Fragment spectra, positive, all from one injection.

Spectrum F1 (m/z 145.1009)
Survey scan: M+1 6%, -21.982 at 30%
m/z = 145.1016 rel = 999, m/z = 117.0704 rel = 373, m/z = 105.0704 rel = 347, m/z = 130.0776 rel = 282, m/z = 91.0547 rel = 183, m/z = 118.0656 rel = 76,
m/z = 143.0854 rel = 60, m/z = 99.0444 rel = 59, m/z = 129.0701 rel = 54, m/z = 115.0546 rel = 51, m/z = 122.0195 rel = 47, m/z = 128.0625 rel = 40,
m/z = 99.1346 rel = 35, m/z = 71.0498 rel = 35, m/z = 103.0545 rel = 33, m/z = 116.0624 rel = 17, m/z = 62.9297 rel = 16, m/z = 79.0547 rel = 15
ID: Composition C11H13+; not identified further. May be an in-source fragment. (p = 1.00). Eluted at 4.5 min. CE 40.
Annotated peaks: 79.0547 C6H7+ loss of C5H6; 91.0547 C7H7+ loss of C4H6; 103.0545 C8H7+ loss of C3H6; 105.0704 C8H9+ loss of C3H4; 115.0546 C9H7+ loss of C2H6; 117.0704 C9H9+ loss of C2H4; 129.0701 C10H9+ loss of CH4; 130.0776 C10H10+•; 145.1016 C11H13+ precursor

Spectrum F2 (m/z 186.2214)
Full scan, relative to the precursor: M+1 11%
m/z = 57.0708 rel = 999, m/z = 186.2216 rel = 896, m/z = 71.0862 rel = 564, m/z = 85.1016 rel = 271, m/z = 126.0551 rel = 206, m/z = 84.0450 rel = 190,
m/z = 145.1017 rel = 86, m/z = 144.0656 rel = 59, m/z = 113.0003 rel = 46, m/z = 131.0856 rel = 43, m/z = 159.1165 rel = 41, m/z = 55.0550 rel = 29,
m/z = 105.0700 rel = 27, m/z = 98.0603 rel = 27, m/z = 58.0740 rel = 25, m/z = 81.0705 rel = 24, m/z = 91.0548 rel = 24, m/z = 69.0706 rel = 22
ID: Composition C12H28N+; not identified further. Likely class: Organonitrogen compounds. (p = 1.00). Eluted at 4.7 min. CE 40.
Annotated peaks: 57.0708 C4H9+; 71.0862 C5H11+; 85.1016 C6H13+; 186.2216 C12H28N+ precursor

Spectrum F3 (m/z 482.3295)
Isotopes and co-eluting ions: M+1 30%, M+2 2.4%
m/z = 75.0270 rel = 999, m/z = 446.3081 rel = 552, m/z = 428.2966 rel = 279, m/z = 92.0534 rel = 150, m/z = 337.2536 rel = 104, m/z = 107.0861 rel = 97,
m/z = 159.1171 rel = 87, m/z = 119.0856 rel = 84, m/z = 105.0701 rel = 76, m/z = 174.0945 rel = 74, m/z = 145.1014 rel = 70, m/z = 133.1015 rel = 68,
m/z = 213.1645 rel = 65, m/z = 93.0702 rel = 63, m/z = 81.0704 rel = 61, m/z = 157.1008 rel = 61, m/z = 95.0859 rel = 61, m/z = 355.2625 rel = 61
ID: Ion C27H48NO4S+, likely [M+H]+ of C27H47NO4S; structure open. Likely class: Steroids and steroid derivatives. (p = 0.97). Eluted at 4.6 min. CE 40.
Candidates for C27H47NO4S [M+H]+, with the chance of each: CSCCNC(=O)CCC(C)C1CCC2C3C(O)CC4CC(O)CCC4(C)C3CC(O)C12C (0.45); CSCCNC(=O)CCC(C)C1CCC2C3C(O)C(O)C4CC(O)CCC4(C)C3CCC12C (0.14); CSCCNC(=O)CCC(C)C1C(O)CC2C3C(O)CC4CC(O)CCC4(C)C3CCC21C (in silico) (0.03); other (0.38)
Annotated peaks: 75.0270 C3H7S+; 81.0704 C6H9+; 92.0534 C3H10NS+; 93.0702 C7H9+; 95.0859 C7H11+; 105.0701 C8H9+; 107.0861 C8H11+; 119.0856 C9H11+; 133.1015 C10H13+; 145.1014 C11H13+; 157.1008 C12H13+; 159.1171 C12H15+; 174.0945 C8H16NOS+; 213.1645 C16H21+; 337.2536 C24H33O+

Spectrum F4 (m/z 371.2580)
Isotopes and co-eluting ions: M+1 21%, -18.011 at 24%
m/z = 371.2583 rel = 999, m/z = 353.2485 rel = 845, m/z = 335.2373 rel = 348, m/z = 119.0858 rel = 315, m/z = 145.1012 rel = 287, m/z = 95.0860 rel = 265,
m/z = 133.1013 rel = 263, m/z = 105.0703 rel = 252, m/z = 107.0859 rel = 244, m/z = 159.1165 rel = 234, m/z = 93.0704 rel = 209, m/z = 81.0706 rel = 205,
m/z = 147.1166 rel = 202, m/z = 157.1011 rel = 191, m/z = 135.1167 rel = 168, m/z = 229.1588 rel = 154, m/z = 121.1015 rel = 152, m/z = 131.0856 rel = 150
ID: Composition C24H35O3+; not identified further. Likely class: Steroids and steroid derivatives. (p = 1.00). Eluted at 4.7 min. CE 40.
Annotated peaks: 81.0706 C6H9+; 93.0704 C7H9+; 95.0860 C7H11+; 105.0703 C8H9+; 107.0859 C8H11+; 119.0858 C9H11+; 121.1015 C9H13+; 131.0856 C10H11+; 133.1013 C10H13+; 135.1167 C10H15+; 145.1012 C11H13+; 147.1166 C11H15+; 157.1011 C12H13+; 159.1165 C12H15+; 229.1588 C16H21O+; 335.2373 C24H31O+ loss of 2 H2O; 353.2485 C24H33O2+ loss of H2O; 371.2583 C24H35O3+ precursor

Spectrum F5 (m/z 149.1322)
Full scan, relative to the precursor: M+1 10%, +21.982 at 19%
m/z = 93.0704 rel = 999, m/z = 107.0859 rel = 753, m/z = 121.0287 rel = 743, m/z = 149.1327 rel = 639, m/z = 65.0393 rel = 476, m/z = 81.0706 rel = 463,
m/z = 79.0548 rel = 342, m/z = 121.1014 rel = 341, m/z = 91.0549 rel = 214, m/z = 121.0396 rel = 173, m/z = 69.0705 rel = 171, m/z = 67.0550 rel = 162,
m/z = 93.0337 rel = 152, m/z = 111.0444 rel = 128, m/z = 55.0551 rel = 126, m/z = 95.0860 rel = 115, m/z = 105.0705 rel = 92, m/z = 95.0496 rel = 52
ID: Composition C11H17+; not identified further. (p = 1.00). Eluted at 4.5 min. CE 40.
Annotated peaks: 55.0551 C4H7+ loss of C7H10; 65.0393 C5H5+ loss of C6H12; 67.0550 C5H7+ loss of C6H10; 69.0705 C5H9+ loss of C6H8; 79.0548 C6H7+ loss of C5H10; 81.0706 C6H9+ loss of C5H8; 91.0549 C7H7+ loss of C4H10; 93.0704 C7H9+ loss of C4H8; 95.0860 C7H11+ loss of C4H6; 105.0705 C8H9+ loss of C3H8; 107.0859 C8H11+ loss of C3H6; 121.1014 C9H13+ loss of C2H4; 149.1327 C11H17+ precursor

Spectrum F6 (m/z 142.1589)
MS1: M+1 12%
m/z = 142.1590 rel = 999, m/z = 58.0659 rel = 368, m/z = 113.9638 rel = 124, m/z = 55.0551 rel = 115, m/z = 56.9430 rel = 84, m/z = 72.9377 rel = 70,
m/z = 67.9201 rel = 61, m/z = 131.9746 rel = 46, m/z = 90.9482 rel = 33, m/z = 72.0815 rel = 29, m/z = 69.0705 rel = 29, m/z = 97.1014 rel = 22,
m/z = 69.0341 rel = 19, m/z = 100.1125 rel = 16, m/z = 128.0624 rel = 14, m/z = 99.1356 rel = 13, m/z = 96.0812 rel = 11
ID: Composition C9H20N+; not identified further. (p = 0.98). Eluted at 4.4 min. CE 40.
Annotated peaks: 55.0551 C4H7+ loss of C5H13N; 58.0659 C3H8N+ loss of C6H12; 69.0705 C5H9+ loss of C4H11N; 72.0815 C4H10N+ loss of C5H10; 97.1014 C7H13+ loss of C2H7N; 100.1125 C6H14N+ loss of C3H6; 142.1590 C9H20N+ precursor

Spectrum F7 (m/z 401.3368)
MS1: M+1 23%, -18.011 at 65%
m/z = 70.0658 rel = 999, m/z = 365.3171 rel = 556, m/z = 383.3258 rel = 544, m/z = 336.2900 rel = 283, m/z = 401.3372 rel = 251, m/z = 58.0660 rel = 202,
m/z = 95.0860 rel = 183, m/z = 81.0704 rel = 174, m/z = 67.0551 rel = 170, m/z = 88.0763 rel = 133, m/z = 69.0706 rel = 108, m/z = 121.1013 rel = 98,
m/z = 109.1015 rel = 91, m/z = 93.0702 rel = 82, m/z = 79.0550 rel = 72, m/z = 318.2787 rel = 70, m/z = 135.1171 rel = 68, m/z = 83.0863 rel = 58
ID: Ion C22H45N2O4+, likely [M+H]+ of C22H44N2O4; structure open. (p = 0.94). Eluted at 4.4 min. CE 40.
Annotated peaks: 58.0660 C3H8N+; 67.0551 C5H7+; 69.0706 C5H9+; 70.0658 C4H8N+; 79.0550 C6H7+; 81.0704 C6H9+; 83.0863 C6H11+; 88.0763 C4H10NO+; 93.0702 C7H9+; 95.0860 C7H11+; 109.1015 C8H13+; 121.1013 C9H13+; 135.1171 C10H15+; 336.2900 C21H38NO2+ loss of CH7NO2; 365.3171 C22H41N2O2+ loss of 2 H2O; 401.3372 C22H45N2O4+ precursor

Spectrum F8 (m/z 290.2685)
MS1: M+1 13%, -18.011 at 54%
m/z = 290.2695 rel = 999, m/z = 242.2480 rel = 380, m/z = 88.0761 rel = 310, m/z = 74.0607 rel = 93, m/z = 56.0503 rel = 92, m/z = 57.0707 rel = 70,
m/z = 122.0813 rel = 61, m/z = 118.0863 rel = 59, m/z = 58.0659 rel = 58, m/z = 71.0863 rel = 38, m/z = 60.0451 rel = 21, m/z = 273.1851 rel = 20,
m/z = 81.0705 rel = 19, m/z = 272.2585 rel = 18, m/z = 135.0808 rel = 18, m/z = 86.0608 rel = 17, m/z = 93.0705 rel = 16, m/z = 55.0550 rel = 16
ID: Composition C16H36NO3+; not identified further. Likely class: Organonitrogen compounds. (p = 0.99). Eluted at 4.7 min. CE 40.
Annotated peaks: 55.0550 C4H7+; 56.0503 C3H6N+; 57.0707 C4H9+; 58.0659 C3H8N+; 60.0451 C2H6NO+; 71.0863 C5H11+; 74.0607 C3H8NO+; 81.0705 C6H9+; 86.0608 C4H8NO+; 88.0761 C4H10NO+; 93.0705 C7H9+; 118.0863 C5H12NO2+; 122.0813 C4H12NO3+; 242.2480 C15H32NO+ loss of CH4O2; 272.2585 C16H34NO2+ loss of H2O; 290.2695 C16H36NO3+ precursor

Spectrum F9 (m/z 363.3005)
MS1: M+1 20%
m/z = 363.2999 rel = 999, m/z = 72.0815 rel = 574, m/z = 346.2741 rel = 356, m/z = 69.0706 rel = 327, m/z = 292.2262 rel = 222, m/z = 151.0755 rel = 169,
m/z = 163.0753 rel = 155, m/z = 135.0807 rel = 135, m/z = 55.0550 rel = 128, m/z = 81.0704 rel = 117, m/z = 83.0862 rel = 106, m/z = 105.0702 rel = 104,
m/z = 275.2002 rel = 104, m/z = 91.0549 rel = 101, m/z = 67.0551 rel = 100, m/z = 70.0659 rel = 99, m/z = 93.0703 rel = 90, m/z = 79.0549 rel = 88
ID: Tentative composition C22H39N2O2+. (p = 0.74). Eluted at 4.6 min. CE 40.
Annotated peaks: 55.0550 C4H7+; 67.0551 C5H7+; 69.0706 C5H9+; 70.0659 C4H8N+; 72.0815 C4H10N+; 79.0549 C6H7+; 81.0704 C6H9+; 83.0862 C6H11+; 91.0549 C7H7+; 93.0703 C7H9+; 105.0702 C8H9+; 135.0807 C9H11O+; 151.0755 C9H11O2+; 163.0753 C10H11O2+; 346.2741 C22H36NO2+ loss of NH3; 363.2999 C22H39N2O2+ precursor

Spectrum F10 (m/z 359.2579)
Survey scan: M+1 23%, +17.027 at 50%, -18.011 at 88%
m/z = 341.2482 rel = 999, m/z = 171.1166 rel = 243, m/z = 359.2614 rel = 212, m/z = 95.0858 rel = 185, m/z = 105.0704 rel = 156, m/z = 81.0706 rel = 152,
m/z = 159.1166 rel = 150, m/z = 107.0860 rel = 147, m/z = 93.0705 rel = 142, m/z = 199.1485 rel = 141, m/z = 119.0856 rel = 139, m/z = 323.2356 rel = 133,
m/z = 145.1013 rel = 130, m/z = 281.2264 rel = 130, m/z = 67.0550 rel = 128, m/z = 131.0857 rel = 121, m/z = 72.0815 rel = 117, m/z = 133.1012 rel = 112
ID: Composition C23H35O3+; not identified further. Likely class: Steroids and steroid derivatives. (p = 1.00). Eluted at 4.6 min. CE 40.
Annotated peaks: 67.0550 C5H7+; 81.0706 C6H9+; 93.0705 C7H9+; 95.0858 C7H11+; 105.0704 C8H9+; 107.0860 C8H11+; 119.0856 C9H11+; 131.0857 C10H11+; 133.1012 C10H13+; 145.1013 C11H13+; 159.1166 C12H15+; 171.1166 C13H15+; 199.1485 C15H19+; 281.2264 C21H29+ loss of C2H6O3; 341.2482 C23H33O2+ loss of H2O; 359.2614 C23H35O3+ precursor

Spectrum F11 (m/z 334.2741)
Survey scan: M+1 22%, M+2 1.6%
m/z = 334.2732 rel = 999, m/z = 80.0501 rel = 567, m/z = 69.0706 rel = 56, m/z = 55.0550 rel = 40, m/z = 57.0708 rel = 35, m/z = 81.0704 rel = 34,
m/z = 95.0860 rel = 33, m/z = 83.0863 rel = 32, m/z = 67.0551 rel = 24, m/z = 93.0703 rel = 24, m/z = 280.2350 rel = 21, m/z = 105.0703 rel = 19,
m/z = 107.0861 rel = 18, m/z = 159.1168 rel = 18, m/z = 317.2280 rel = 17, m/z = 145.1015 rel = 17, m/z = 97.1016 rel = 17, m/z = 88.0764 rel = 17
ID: No annotation. Eluted at 4.7 min. CE 40.

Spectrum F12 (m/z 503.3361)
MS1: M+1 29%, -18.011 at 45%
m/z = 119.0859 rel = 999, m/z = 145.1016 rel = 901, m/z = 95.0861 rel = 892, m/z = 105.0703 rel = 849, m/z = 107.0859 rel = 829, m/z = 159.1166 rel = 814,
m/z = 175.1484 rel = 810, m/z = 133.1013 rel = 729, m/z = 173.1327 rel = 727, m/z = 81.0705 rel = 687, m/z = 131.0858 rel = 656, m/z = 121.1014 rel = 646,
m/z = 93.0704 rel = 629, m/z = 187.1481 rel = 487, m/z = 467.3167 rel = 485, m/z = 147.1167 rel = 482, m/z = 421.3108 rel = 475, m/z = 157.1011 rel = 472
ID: Composition C30H47O6+; not identified further. (p = 1.00). Eluted at 4.5 min. CE 40.
Annotated peaks: 81.0705 C6H9+; 93.0704 C7H9+; 95.0861 C7H11+; 105.0703 C8H9+; 107.0859 C8H11+; 119.0859 C9H11+; 121.1014 C9H13+; 131.0858 C10H11+; 133.1013 C10H13+; 145.1016 C11H13+; 147.1167 C11H15+; 157.1011 C12H13+; 159.1166 C12H15+; 173.1327 C13H17+; 175.1484 C13H19+; 187.1481 C14H19+; 421.3108 C29H41O2+ loss of CH6O4; 467.3167 C30H43O4+ loss of 2 H2O

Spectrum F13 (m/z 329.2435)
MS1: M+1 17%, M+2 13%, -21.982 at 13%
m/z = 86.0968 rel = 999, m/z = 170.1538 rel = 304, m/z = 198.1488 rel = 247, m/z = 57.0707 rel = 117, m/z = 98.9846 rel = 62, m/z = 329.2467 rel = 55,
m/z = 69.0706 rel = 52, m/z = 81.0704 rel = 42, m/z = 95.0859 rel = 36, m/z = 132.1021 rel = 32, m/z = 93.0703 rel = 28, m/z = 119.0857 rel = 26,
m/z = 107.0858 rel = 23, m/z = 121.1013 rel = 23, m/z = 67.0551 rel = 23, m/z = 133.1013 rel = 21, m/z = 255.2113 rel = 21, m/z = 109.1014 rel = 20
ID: Ion C17H33N2O4+, likely [M+H]+ of C17H32N2O4; structure open. Likely class: Carboxylic acids and derivatives. (p = 0.96). Eluted at 4.7 min. CE 40.
Annotated peaks: 57.0707 C4H9+; 69.0706 C5H9+; 81.0704 C6H9+; 86.0968 C5H12N+; 170.1538 C10H20NO+; 198.1488 C11H20NO2+; 329.2467 C17H33N2O4+ precursor

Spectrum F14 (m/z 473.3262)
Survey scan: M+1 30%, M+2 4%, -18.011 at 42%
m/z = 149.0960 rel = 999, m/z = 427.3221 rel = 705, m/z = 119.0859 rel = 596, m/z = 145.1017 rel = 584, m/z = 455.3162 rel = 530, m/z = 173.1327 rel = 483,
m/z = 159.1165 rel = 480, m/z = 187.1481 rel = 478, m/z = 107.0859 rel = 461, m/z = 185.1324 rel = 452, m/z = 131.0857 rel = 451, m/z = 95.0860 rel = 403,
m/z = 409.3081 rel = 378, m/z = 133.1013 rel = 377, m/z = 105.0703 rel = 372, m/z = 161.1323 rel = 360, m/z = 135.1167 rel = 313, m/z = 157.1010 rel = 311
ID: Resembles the [M+H-H2O]+ spectrum of Asiatic Acid (CC1CCC2(C(=O)O)CCC3(C)C(=CCC4C5(C)CC(O)C(O)C(C)(CO)C5CCC43C)C2C1C, m/z 471.3469); the precursor differs by +O -CH2. That gives C29H45O5+. Treat the relationship as a lead only. Eluted at 4.8 min. CE 40.
Annotated peaks: 95.0860 C7H11+; 105.0703 C8H9+; 107.0859 C8H11+; 119.0859 C9H11+; 131.0857 C10H11+; 133.1013 C10H13+; 135.1167 C10H15+; 145.1017 C11H13+; 149.0960 C10H13O+; 157.1010 C12H13+; 159.1165 C12H15+; 161.1323 C12H17+; 173.1327 C13H17+; 187.1481 C14H19+; 427.3221 C28H43O3+ loss of CH2O2; 455.3162 C29H43O4+ loss of H2O

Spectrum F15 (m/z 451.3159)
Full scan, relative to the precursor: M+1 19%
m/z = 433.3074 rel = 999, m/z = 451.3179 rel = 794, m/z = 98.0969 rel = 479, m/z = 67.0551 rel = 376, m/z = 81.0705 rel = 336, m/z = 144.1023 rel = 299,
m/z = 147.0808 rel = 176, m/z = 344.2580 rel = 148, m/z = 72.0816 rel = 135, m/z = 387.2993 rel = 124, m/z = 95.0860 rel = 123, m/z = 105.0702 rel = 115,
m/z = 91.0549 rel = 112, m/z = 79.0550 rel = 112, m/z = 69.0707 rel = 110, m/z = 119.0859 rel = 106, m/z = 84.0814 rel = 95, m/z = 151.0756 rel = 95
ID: Formula only (level 4): C25H42N2O5, [M+H]+. Eluted at 4.5 min. CE 40.
Annotated peaks: 67.0551 C5H7+; 69.0707 C5H9+; 72.0816 C4H10N+; 79.0550 C6H7+; 81.0705 C6H9+; 84.0814 C5H10N+; 91.0549 C7H7+; 95.0860 C7H11+; 98.0969 C6H12N+; 105.0702 C8H9+; 119.0859 C9H11+; 144.1023 C7H14NO2+; 147.0808 C10H11O+; 151.0756 C9H11O2+; 433.3074 C25H41N2O4+ loss of H2O; 451.3179 C25H43N2O5+ precursor

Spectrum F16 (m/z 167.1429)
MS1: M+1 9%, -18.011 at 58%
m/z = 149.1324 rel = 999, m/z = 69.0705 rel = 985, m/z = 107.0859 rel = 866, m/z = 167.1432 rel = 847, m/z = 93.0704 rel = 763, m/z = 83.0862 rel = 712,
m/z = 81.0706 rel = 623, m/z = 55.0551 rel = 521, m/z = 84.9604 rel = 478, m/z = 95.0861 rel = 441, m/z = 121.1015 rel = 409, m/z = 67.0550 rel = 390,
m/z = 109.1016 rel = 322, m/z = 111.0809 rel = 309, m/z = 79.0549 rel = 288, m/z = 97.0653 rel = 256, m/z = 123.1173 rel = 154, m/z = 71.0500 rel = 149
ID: Composition C11H19O+; not identified further. (p = 1.00). Eluted at 4.5 min. CE 40.
Annotated peaks: 55.0551 C4H7+; 67.0550 C5H7+; 69.0705 C5H9+ loss of C6H10O; 71.0500 C4H7O+ loss of C7H12; 79.0549 C6H7+ loss of C5H12O; 81.0706 C6H9+ loss of C5H10O; 83.0862 C6H11+ loss of C5H8O; 93.0704 C7H9+ loss of C4H10O; 95.0861 C7H11+ loss of C4H8O; 97.0653 C6H9O+ loss of C5H10; 107.0859 C8H11+ loss of C3H8O; 109.1016 C8H13+ loss of C3H6O; 111.0809 C7H11O+ loss of C4H8; 121.1015 C9H13+ loss of C2H6O; 123.1173 C9H15+ loss of C2H4O; 149.1324 C11H17+ loss of H2O; 167.1432 C11H19O+ precursor

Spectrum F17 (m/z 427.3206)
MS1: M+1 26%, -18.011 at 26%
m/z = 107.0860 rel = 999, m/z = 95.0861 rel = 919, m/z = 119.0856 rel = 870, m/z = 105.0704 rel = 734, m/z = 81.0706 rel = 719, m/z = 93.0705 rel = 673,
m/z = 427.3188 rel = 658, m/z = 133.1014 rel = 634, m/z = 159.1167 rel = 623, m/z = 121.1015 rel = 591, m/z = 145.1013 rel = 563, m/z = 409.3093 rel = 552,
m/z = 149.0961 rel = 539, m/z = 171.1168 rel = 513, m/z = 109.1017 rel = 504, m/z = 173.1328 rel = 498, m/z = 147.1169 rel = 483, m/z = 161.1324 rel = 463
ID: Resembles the [M+H-H2O]+ spectrum of 9-acetyl-17-hydroxy-10,14-dimethyl-20-oxahexacyclo[11.9.0.0<2,10>.0<4,9>.0<14, 19>.0<19,21>]docosane (CC(=O)C12CCCCC1CC1C3CC4OC45CC(O)CCC5(C)C3CCC12C, m/z 369.2788); the precursor differs by +C3H6O. Ion formula C28H43O3+. The scaffold is a hypothesis. Possibly an in-source product of F14. Eluted at 4.8 min. CE 40.
Annotated peaks: 81.0706 C6H9+; 93.0705 C7H9+; 95.0861 C7H11+; 105.0704 C8H9+; 107.0860 C8H11+; 109.1017 C8H13+; 119.0856 C9H11+; 121.1015 C9H13+; 133.1014 C10H13+; 145.1013 C11H13+; 147.1169 C11H15+; 149.0961 C10H13O+; 159.1167 C12H15+; 161.1324 C12H17+; 171.1168 C13H15+; 173.1328 C13H17+; 427.3188 C28H43O3+ precursor

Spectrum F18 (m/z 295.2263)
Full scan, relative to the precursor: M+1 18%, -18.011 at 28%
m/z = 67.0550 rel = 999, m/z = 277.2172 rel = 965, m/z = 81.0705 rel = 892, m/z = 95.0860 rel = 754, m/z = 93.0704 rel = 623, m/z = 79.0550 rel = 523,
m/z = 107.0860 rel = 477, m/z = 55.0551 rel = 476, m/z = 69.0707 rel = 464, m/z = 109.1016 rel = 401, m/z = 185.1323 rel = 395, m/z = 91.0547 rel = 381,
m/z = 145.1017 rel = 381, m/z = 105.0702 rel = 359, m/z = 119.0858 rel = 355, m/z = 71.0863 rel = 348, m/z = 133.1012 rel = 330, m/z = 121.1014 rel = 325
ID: Composition C18H31O3+; not identified further. (p = 1.00). Eluted at 4.5 min. CE 40.
Annotated peaks: 55.0551 C4H7+; 67.0550 C5H7+; 69.0707 C5H9+; 71.0863 C5H11+; 79.0550 C6H7+; 81.0705 C6H9+; 91.0547 C7H7+; 93.0704 C7H9+; 95.0860 C7H11+; 105.0702 C8H9+; 107.0860 C8H11+; 109.1016 C8H13+; 119.0858 C9H11+; 121.1014 C9H13+; 133.1012 C10H13+; 145.1017 C11H13+; 277.2172 C18H29O2+ loss of H2O

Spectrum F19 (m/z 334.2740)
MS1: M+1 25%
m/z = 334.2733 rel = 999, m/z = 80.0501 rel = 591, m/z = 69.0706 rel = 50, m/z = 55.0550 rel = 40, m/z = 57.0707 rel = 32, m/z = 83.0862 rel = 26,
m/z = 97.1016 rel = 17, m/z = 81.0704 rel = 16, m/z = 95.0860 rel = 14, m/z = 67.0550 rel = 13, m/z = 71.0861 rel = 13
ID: Unknown. Eluted at 4.6 min. CE 40.

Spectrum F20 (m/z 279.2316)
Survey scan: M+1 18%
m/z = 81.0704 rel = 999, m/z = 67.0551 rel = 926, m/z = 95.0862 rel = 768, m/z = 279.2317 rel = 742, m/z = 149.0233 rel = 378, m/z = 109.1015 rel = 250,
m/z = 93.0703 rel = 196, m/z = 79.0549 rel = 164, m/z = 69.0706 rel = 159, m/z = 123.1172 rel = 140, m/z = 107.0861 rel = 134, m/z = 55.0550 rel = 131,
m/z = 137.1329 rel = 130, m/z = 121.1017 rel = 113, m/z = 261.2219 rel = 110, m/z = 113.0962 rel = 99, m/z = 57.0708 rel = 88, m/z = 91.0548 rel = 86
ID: Composition C18H31O2+; not identified further. Likely class: Fatty Acyls. (p = 1.00). Eluted at 4.6 min. CE 40.
Annotated peaks: 55.0550 C4H7+; 57.0708 C4H9+; 67.0551 C5H7+; 69.0706 C5H9+; 79.0549 C6H7+; 81.0704 C6H9+; 91.0548 C7H7+; 93.0703 C7H9+; 95.0862 C7H11+; 107.0861 C8H11+; 109.1015 C8H13+; 113.0962 C7H13O+; 121.1017 C9H13+; 123.1172 C9H15+; 137.1329 C10H17+; 261.2219 C18H29O+ loss of H2O; 279.2317 C18H31O2+ precursor

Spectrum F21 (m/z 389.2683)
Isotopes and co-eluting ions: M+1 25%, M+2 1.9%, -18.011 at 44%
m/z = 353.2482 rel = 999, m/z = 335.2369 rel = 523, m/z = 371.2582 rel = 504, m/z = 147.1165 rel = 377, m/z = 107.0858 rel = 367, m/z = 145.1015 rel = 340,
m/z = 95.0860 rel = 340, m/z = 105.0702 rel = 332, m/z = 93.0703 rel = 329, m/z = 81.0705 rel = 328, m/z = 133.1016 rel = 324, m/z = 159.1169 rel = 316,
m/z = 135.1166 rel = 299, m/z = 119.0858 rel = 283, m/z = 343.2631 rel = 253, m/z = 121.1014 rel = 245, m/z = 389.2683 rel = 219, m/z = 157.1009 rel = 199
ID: Composition C24H37O4+; not identified further. Likely class: Steroids and steroid derivatives. (p = 1.00). Eluted at 4.7 min. CE 40.
Annotated peaks: 81.0705 C6H9+; 93.0703 C7H9+; 95.0860 C7H11+; 105.0702 C8H9+; 107.0858 C8H11+; 119.0858 C9H11+; 121.1014 C9H13+; 133.1016 C10H13+; 135.1166 C10H15+; 145.1015 C11H13+; 147.1165 C11H15+; 157.1009 C12H13+; 159.1169 C12H15+; 335.2369 C24H31O+ loss of 3 H2O; 343.2631 C23H35O2+ loss of CH2O2; 353.2482 C24H33O2+ loss of 2 H2O; 371.2582 C24H35O3+ loss of H2O; 389.2683 C24H37O4+ precursor

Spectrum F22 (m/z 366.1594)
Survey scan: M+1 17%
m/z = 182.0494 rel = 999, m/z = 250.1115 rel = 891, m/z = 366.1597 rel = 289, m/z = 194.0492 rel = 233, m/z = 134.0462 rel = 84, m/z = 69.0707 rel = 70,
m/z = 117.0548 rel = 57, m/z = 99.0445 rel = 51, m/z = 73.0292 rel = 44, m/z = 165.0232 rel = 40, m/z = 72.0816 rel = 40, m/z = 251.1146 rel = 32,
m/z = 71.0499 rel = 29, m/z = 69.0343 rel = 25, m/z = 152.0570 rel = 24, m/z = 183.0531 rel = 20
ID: Ion C16H24N5O3S+, likely [M+H]+ of C16H23N5O3S; structure open. (p = 0.93). Eluted at 4.5 min. CE 40.
Candidates for C16H23N5O3S [M+H]+, with the chance of each: CSc1nc(NCC=C(C)C)c2ncn(C3CC(O)C(CO)O3)c2n1 (in silico) (0.19); other (0.81)
Annotated peaks: 69.0707 C5H9+; 73.0292 C3H5O2+; 99.0445 C5H7O2+; 117.0548 C5H9O3+; 134.0462 C5H4N5+; 165.0232 C6H5N4S+; 182.0494 C6H8N5S+; 366.1597 C16H24N5O3S+ precursor

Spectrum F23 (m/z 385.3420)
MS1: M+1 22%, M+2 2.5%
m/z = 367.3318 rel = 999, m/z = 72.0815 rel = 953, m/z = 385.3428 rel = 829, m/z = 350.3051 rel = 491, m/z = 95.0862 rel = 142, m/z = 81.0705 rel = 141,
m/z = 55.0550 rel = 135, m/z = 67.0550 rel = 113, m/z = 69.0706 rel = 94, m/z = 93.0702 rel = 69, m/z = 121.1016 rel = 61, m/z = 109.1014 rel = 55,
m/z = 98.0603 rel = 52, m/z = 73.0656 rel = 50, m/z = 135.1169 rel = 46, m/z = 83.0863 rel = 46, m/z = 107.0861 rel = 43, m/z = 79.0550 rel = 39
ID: Ion C22H45N2O3+, likely [M+H]+ of C22H44N2O3; structure open. (p = 0.97). Eluted at 4.6 min. CE 40.
Annotated peaks: 55.0550 C4H7+; 67.0550 C5H7+; 69.0706 C5H9+; 72.0815 C4H10N+; 73.0656 C4H9O+; 81.0705 C6H9+; 83.0863 C6H11+; 93.0702 C7H9+; 95.0862 C7H11+; 98.0603 C5H8NO+; 107.0861 C8H11+; 109.1014 C8H13+; 121.1016 C9H13+; 135.1169 C10H15+; 367.3318 C22H43N2O2+ loss of H2O; 385.3428 C22H45N2O3+ precursor

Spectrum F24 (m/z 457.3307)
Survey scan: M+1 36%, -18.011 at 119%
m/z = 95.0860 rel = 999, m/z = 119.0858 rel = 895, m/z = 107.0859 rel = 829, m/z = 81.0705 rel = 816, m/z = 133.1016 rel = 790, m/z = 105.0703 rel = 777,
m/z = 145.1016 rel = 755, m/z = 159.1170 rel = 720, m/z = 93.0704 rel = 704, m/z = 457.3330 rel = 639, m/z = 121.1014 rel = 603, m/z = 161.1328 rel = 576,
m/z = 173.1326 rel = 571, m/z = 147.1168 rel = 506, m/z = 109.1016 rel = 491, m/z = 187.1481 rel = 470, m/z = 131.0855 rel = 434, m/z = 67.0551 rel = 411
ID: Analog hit: Asiatic Acid | CC1CCC2(C(=O)O)CCC3(C)C(=CCC4C5(C)CC(O)C(O)C(C)(CO)C5CCC43C)C2C1C | [M+H-H2O]+ | delta -14.0157 | -CH2. Ion formula C29H45O4+. The scaffold is a hypothesis. Eluted at 4.6 min. CE 40.
Annotated peaks: 67.0551 C5H7+; 81.0705 C6H9+; 93.0704 C7H9+; 95.0860 C7H11+; 105.0703 C8H9+; 107.0859 C8H11+; 109.1016 C8H13+; 119.0858 C9H11+; 121.1014 C9H13+; 131.0855 C10H11+; 133.1016 C10H13+; 145.1016 C11H13+; 147.1168 C11H15+; 159.1170 C12H15+; 161.1328 C12H17+; 173.1326 C13H17+; 187.1481 C14H19+; 457.3330 C29H45O4+ precursor

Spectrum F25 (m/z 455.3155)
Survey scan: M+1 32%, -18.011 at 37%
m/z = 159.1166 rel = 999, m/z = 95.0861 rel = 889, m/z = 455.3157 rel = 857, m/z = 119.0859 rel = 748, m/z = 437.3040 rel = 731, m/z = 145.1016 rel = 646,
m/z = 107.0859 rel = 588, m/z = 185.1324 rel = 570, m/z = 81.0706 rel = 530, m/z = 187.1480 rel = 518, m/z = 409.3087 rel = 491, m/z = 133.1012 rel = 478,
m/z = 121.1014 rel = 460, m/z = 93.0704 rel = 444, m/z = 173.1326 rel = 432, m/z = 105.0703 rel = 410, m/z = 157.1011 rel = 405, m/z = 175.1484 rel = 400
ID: Composition C29H43O4+; not identified further. (p = 1.00). Eluted at 4.9 min. CE 40.
Annotated peaks: 81.0706 C6H9+; 93.0704 C7H9+; 95.0861 C7H11+; 105.0703 C8H9+; 107.0859 C8H11+; 119.0859 C9H11+; 121.1014 C9H13+; 133.1012 C10H13+; 145.1016 C11H13+; 157.1011 C12H13+; 159.1166 C12H15+; 173.1326 C13H17+; 175.1484 C13H19+; 185.1324 C14H17+; 187.1480 C14H19+; 455.3157 C29H43O4+ precursor

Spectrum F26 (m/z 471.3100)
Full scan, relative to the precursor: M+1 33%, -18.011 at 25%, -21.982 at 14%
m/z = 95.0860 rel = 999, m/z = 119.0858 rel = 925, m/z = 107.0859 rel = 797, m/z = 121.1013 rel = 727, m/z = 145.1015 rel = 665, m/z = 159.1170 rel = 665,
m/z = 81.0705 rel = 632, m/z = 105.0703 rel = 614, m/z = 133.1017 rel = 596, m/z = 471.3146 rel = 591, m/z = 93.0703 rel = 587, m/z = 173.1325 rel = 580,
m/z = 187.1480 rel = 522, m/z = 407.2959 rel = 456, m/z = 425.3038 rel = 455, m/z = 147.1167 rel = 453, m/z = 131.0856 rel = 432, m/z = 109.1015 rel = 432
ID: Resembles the [M+H]+ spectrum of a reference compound (CC1(C(=O)O)CCC2(C)CCC3(C)C(=C2C1)CC(=O)C1C2(C)CCC(=O)C(C)(C)C2CCC13C, m/z 469.3312); the precursor differs by +O -CH2. That gives C29H42O5 ([M+H]+). Treat the relationship as a lead only. Eluted at 4.6 min. CE 40.
Annotated peaks: 81.0705 C6H9+; 93.0703 C7H9+; 95.0860 C7H11+; 105.0703 C8H9+; 107.0859 C8H11+; 109.1015 C8H13+; 119.0858 C9H11+; 121.1013 C9H13+; 131.0856 C10H11+; 133.1017 C10H13+; 145.1015 C11H13+; 147.1167 C11H15+; 159.1170 C12H15+; 173.1325 C13H17+; 187.1480 C14H19+; 471.3146 C29H43O5+ precursor

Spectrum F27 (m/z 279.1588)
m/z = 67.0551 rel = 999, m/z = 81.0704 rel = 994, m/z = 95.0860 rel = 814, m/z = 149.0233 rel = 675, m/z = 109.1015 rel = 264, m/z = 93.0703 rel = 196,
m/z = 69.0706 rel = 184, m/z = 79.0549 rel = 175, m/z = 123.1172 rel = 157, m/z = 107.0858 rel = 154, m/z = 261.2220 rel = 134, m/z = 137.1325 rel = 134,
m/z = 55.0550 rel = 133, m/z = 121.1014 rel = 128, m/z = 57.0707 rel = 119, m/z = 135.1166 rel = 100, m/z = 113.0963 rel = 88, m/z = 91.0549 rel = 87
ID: Ion C16H23O4+, likely [M+H]+ of C16H22O4; structure open. (p = 0.99). Eluted at 4.6 min. CE 40.
Annotated peaks: 55.0550 C4H7+; 57.0707 C4H9+; 67.0551 C5H7+; 69.0706 C5H9+; 79.0549 C6H7+; 81.0704 C6H9+; 91.0549 C7H7+; 93.0703 C7H9+; 95.0860 C7H11+; 107.0858 C8H11+; 109.1015 C8H13+; 113.0963 C7H13O+; 121.1014 C9H13+; 123.1172 C9H15+; 135.1166 C10H15+; 137.1325 C10H17+; 149.0233 C8H5O3+

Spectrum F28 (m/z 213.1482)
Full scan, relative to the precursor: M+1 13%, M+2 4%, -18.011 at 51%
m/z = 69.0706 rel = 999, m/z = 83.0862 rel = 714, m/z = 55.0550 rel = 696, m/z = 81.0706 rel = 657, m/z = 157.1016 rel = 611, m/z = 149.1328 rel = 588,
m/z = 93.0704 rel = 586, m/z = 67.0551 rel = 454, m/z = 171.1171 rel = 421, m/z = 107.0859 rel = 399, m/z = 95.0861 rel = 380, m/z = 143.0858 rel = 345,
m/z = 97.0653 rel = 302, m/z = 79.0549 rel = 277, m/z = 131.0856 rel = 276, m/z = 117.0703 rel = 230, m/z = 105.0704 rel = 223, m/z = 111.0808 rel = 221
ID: Composition C12H21O3+; not identified further. (p = 1.00). Eluted at 4.6 min. CE 40.
Annotated peaks: 55.0550 C4H7+; 67.0551 C5H7+; 69.0706 C5H9+; 79.0549 C6H7+; 81.0706 C6H9+; 83.0862 C6H11+; 93.0704 C7H9+; 95.0861 C7H11+; 97.0653 C6H9O+; 105.0704 C8H9+; 107.0859 C8H11+; 111.0808 C7H11O+; 117.0703 C9H9+ loss of C3H12O3; 131.0856 C10H11+ loss of C2H10O3; 143.0858 C11H11+ loss of CH10O3; 149.1328 C11H17+ loss of CH2O2 + H2O

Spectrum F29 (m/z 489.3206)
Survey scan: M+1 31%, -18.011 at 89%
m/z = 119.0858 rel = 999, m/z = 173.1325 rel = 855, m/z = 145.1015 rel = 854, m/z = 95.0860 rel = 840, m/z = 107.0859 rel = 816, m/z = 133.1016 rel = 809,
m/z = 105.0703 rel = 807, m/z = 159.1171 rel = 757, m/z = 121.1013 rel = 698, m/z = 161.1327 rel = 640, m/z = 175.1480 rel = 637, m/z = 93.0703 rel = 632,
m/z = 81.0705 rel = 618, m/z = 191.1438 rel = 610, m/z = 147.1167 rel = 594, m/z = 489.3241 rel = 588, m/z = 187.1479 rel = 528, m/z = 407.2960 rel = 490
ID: Composition C29H45O6+; not identified further. (p = 0.96). Eluted at 4.5 min. CE 40.
Candidates for C29H44O6 [M+H]+, with the chance of each: CC1(C)CCC2(C(=O)O)CCC3=C(CCC4C3(C)CCC3C4(C)CC(O)C(O)C3(C)C(=O)O)C2C1 (0.21); other (0.79)
Annotated peaks: 81.0705 C6H9+; 93.0703 C7H9+; 95.0860 C7H11+; 105.0703 C8H9+; 107.0859 C8H11+; 119.0858 C9H11+; 121.1013 C9H13+; 133.1016 C10H13+; 145.1015 C11H13+; 147.1167 C11H15+; 159.1171 C12H15+; 161.1327 C12H17+; 173.1325 C13H17+; 175.1480 C13H19+; 187.1479 C14H19+; 191.1438 C13H19O+; 407.2960 C28H39O2+ loss of CH6O4; 489.3241 C29H45O6+ precursor

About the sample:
Organism: Mus musculus
Mass spectrometer: ABI Sciex 5600 TripleTOF
Study design: Ovariectomized mice were given irisin or saline, with sham-operated mice as controls, to test effects on bone repair and gut protection. Fecal metabolomics was run on mice.
Treatment: ovariectomy plus saline injection
Material: Feces
Sample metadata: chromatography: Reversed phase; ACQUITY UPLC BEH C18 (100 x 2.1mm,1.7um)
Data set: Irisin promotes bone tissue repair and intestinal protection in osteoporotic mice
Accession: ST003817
